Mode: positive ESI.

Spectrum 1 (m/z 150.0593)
150.0591 89 precursor
133.0327 75 C5H9O2S+ loss of NH3
104.0539 100 C4H10NS+ loss of CH2O2
102.0553 20 C4H8NO2+ loss of CH4S
-> [M+H]+ of C5H11NO2S: Methionine, CSCCC(N)C(=O)O. Class: Carboxylic acids and derivatives. Confidence 0.91. Elutes at 0.4 min.
Structure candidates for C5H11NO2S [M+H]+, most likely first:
- Methionine, CSCCC(N)C(=O)O: 91%
- something else: 9%

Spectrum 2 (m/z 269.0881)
166.1023 5
138.0499 9
137.0467 100 C5H5N4O+
136.0619 38
-> Level 3: C10H12N4O5 | [M+H]+ | Inosine or isomer | OCC1OC(n2cnc3c(O)ncnc32)C(O)C1O Alternative with the same formula: Allopurinol riboside (OCC1OC(n2ncc3c(O)ncnc32)C(O)C1O). (Nucleosides, nucleotides, and analogues > Purine nucleosides). Elutes at 0.8 min.

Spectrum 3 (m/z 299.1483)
165.0764 25 C6H13O5+
147.0641 26
136.0871 5
135.0813 100 C9H11O+
130.0595 11
129.0556 58 C6H9O3+
111.0449 20 C6H7O2+
107.0855 23 C8H11+
99.0458 5
85.0289 15 C4H5O2+
83.0506 14 C5H7O+
-> Ion C15H23O6+, likely [M+H]+ of C15H22O6; structure open. Confidence 0.95. Elutes at 4.5 min.
Structure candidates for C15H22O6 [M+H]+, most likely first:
- Cc1ccc(C2OCC(O)C(C(O)C(O)CO)O2)cc1C: 17%
- Cc1ccc(C2OC(CO)C(O)C(C(O)CO)O2)cc1C: 8%
- Cc1ccc(C2OCC(O)C(C(O)C(O)CO)O2)c(C)c1: 6%
- something else: 69%

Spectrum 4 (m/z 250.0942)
250.0943 68 precursor
232.0832 7 C10H10N5O2+ loss of H2O
137.0644 8
136.0624 100 C5H6N5+
119.0364 4 C5H3N4+
-> Ion formula C10H12N5O3+; adduct and structure open. Confidence 1.00. Elutes at 2.0 min.
Structure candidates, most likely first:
- Adenosine, Nc1ncnc2c1ncn2C1OC(CO)C(O)C1O as [M+H-H2O]+: 30%
- Nc1ncnc2c1ncn2C1OC(CO)=CC1O as [M+H]+: 7%
- 5-(6-aminopurin-9-yl)-3-hydroxyoxolane-2-carbaldehyde, Nc1ncnc2c1ncn2C1CC(O)C(C=O)O1 as [M+H]+: 5%
- something else: 58%

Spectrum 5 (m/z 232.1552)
232.1554 100 precursor
174.0865 2
173.0811 12 C8H13O4+ loss of C3H9N
162.9714 2
144.9589 2
144.1034 2 C7H14NO2+ loss of C4H8O2
135.9484 3
85.0295 40 C4H5O2+
-> CAR 4:0, C11H21NO4, [M+H]+; acylcarnitine by its class-specific fragments. Branching and the place of the chain on the backbone are not determined. Elutes at 2.0 min.

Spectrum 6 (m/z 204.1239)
204.1229 20 precursor
188.0719 10
185.0256 5
176.9720 8
169.0892 7
168.9969 5
164.9604 8
164.9349 6
163.9486 7
160.0625 8
159.1204 10
158.1189 100 C8H16NO2+ loss of CH2O2
150.0124 8
143.0030 7
133.0088 7
132.1038 31
130.0681 7
128.0248 8
125.0588 7
111.0498 11
100.9914 15
86.0972 32 C5H12N+
84.9634 9
84.0450 9 C4H6NO+
83.0517 11
-> Ion formula C9H18NO4+; adduct and structure open. Class: Carboxylic acids and derivatives. Confidence 0.94. Elutes at 4.0 min.

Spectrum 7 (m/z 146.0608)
146.0611 100 precursor
134.0175 4
131.9600 4
130.0497 4
127.0402 7
123.9645 18
122.0187 6
121.9675 14
118.0653 91 C8H8N+ loss of CO
117.0577 13 C8H7N+•
103.9547 4
-> Ion formula C9H8NO+; adduct and structure open. Confidence 0.92. Elutes at 4.3 min.

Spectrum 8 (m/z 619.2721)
322.1347 19
321.1313 100 C15H22NaO6+
-> Ion formula C30H44NaO12+; adduct and structure open. Confidence 0.91. Elutes at 4.4 min.

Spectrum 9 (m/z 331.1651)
168.0625 5
167.0932 10
166.0870 100 C9H12NO2+
149.0589 11
121.0844 8
120.0815 91 C8H10N+ phenylalanine immonium
-> C9H11NO2, seen as [2M+H]+. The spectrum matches Phenylalanine, NC(Cc1ccccc1)C(=O)O (MSI level 2). A positional isomer or stereoisomer could give the same spectrum. Elutes at 1.2 min.

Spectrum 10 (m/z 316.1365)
312.9107 5
299.1198 11
257.1024 17 C12H17O6+ loss of H6NNaO
253.9688 9
246.0169 15
244.9738 18
238.0122 13
226.9759 22
221.9263 13
219.2119 13
196.0961 34 C8H15NNaO3+
181.0864 8 C10H13O3+
176.0188 9
167.0887 39
166.0878 67 C9H12NO2+
160.0767 11 C10H10NO+
149.0578 37 C7H10NaO2+
146.0588 12
145.0668 12
143.0309 33
136.9348 21
131.0483 12
120.0817 100 C8H10N+
-> Ion formula C12H23NNaO7+; adduct and structure open. This ion alone may not settle the call. Confidence 0.94. Elutes at 1.3 min.

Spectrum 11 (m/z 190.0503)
190.0502 100 precursor
186.0851 3
174.0673 3
173.0849 7
172.0373 13
167.9718 5
163.0600 5
162.0553 67 C9H8NO2+ loss of CO
157.0852 4
152.1597 4
149.9524 3
146.0606 15 C9H8NO+ loss of CO2
146.0416 3
144.0836 3
144.0450 45 C9H6NO+ loss of CH2O2
142.9812 5
142.0293 5
140.0656 4
139.9860 5
136.9337 3
128.9882 4
122.0719 3
119.0017 4
117.0425 4
116.9880 4
116.1561 3
116.0479 7
84.9617 4
-> Ion C10H8NO3+, likely [M+H]+ of C10H7NO3; structure open. Confidence 0.94. Elutes at 3.3 min.
Structure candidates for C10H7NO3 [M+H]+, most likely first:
- Kynurenic acid, O=C(O)c1cc(=O)c2ccccc2[nH]1: 21%
- 8-hydroxy-2-quinolinecarboxylic acid, O=C(O)c1ccc2cccc(O)c2n1: 6%
- something else: 73%

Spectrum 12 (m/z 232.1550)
232.1546 100 precursor
174.0832 2
173.0827 15 C8H13O4+ loss of C3H9N
144.1053 2
86.0332 3
85.0295 40 C4H5O2+
-> C11H21NO4, seen as [M+H]+: CAR 4:0. Compound class: acylcarnitine. Elutes at 2.5 min.

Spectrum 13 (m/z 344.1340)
344.1363 50 precursor
326.1257 66 C15H20NO7+ loss of H2O
308.1180 22
283.1353 20
281.1172 11
280.1183 27 C14H18NO5+ loss of CH2O2 + H2O
272.9763 18
262.1150 9
258.1533 14
247.1214 10
242.9997 12
224.0923 45 C11H14NO4+
197.9847 11
185.1015 11
183.0814 20 C13H11O+
182.0826 100 C9H12NO3+
178.0842 16
165.0565 36 C9H9O3+
162.9999 9
161.0661 14
161.0218 11
160.0775 9 C10H10NO+
143.0599 24
136.0758 22 C8H10NO+
127.0381 26
123.0440 24 C7H7O2+
119.0513 16
95.0317 14
-> Ion formula C15H22NO8+; adduct and structure open. Confidence 0.96. Elutes at 0.7 min.

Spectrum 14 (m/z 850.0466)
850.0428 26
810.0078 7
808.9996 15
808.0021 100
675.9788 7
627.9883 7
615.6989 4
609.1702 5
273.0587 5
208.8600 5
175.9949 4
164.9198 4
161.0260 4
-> Not annotated. Elutes at 2.3 min.

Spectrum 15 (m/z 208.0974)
208.1009 6
166.0877 50 C9H12NO2+ loss of C2H2O
162.0929 41 C10H12NO+ loss of CH2O2
121.0841 6
120.0817 100 C8H10N+ phenylalanine immonium
-> Level 2: N-acetylphenylalanine | C11H13NO3 | [M+H]+ | CC(=O)NC(Cc1ccccc1)C(=O)O Regioisomers cannot be ruled out by MS2. Elutes at 4.0 min.

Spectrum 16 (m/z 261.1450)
261.1451 88 precursor
244.1186 18 C11H18NO5+ loss of NH3
198.1138 19 C10H16NO3+ loss of CH5NO2
133.1070 6
132.1027 100 C6H14NO2+
130.0507 16 C5H8NO3+
86.0975 53 C5H12N+
84.0454 23 C4H6NO+
-> Level 2: gamma-Glutamylleucine | C11H20N2O5 | [M+H]+ | CC(C)CC(NC(=O)CCC(N)C(=O)O)C(=O)O No standard was run, so an isomer is possible. Elutes at 3.2 min.

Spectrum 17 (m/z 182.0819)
182.0818 56 precursor
166.0584 5
165.0555 93 C9H9O3+ loss of NH3
147.0448 12 C9H7O2+ loss of H2O + NH3
137.0793 6
136.0766 100 C8H10NO+ loss of CH2O2
123.0448 30 C7H7O2+ loss of C2H5NO
119.0504 14 C8H7O+ loss of CH5NO2
-> Level 2: Tyrosine | C9H11NO3 | [M+H]+ | O=C(O)C(N)Cc1ccc(O)cc1. Elutes at 0.6 min.

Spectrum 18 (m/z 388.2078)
352.2039 4
342.2038 6 C16H28N3O5+ loss of CH2O2
272.1275 10
271.1300 88 C12H19N2O5+
243.1360 23 C11H19N2O4+
231.1764 5 C16H23O+
225.1229 5
183.1131 7 C9H15N2O2+
158.0448 15 C6H8NO4+
139.0935 4
130.0484 7
118.0881 5
88.0440 4
87.1032 5
86.0976 100 C5H12N+
-> Ion formula C17H30N3O7+; adduct and structure open. Confidence 0.92. Elutes at 4.2 min.

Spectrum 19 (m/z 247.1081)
229.0987 12 C13H13N2O2+ loss of H2O
211.0879 4 C13H11N2O+ loss of 2 H2O
206.1048 4
205.0978 43 C11H13N2O2+ loss of C2H2O
202.1032 9
201.1028 100 C12H13N2O+ loss of CH2O2
189.0727 11
188.0707 71 C11H10NO2+ loss of C2H5NO
187.0861 17
170.0611 6 C11H8NO+ loss of C2H7NO2
160.0943 8
159.0923 48 C10H11N2+ tryptophan immonium
146.0598 30
144.0804 10
142.0655 8 C10H8N+
132.0821 14 C9H10N+
130.0654 28 C9H8N+ indolylmethyl (quinolinium)
118.0653 8 C8H8N+
-> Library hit: N-Acetyltryptophan; C13H14N2O3; [M+H]+; CC(=O)NC(Cc1c[nH]c2ccccc12)C(=O)O. No standard was run, so an isomer is possible. Elutes at 4.2 min.

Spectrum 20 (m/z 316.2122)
316.2131 100 precursor
270.2067 3 C15H28NO3+ loss of CH2O2
204.0873 26 C8H14NO5+
158.0817 7 C7H12NO3+
144.0657 66 C6H10NO3+
116.0711 5 C5H10NO2+
-> Ion C16H30NO5+, likely [M+H]+ of C16H29NO5; structure open. Confidence 0.99. Elutes at 5.6 min.

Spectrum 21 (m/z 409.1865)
206.1012 9
205.0978 100 C11H13N2O2+
189.0751 11
188.0713 92 C11H10NO2+
146.0606 23 C9H8NO+
144.0800 4
118.0675 5
-> Ion formula C22H25N4O4+; adduct and structure open. Class: Indoles and derivatives. Confidence 0.99. Elutes at 2.8 min.

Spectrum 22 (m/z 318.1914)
318.1907 100 precursor
316.2137 48
316.1027 17
307.1276 16
246.9923 15
244.8869 19
243.0500 16
238.9678 21
238.0920 18
228.9682 15
225.0783 18
221.9850 21
211.0942 20
210.9882 18
209.1173 18
204.9008 21
202.9000 19
200.0404 16
199.0966 21
172.9417 15
155.0789 16
154.9376 25
140.9866 23
133.1026 15 C10H13+
127.0851 16
126.0042 18 CH4NO6+
102.0891 27
85.0290 21 C4H5O2+
-> [M+H]+ of CAR 8:1;O2, C15H27NO6 (rule-based lipid annotation). The places of the oxygens and of any double bond are not determined. Elutes at 3.6 min.

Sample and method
Sample origin: Mus musculus
Instrument: maXis 4G
Dose: undiluted
Extract: methanol
Setting: germ-free
Material: peripheral blood plasma
Dataset: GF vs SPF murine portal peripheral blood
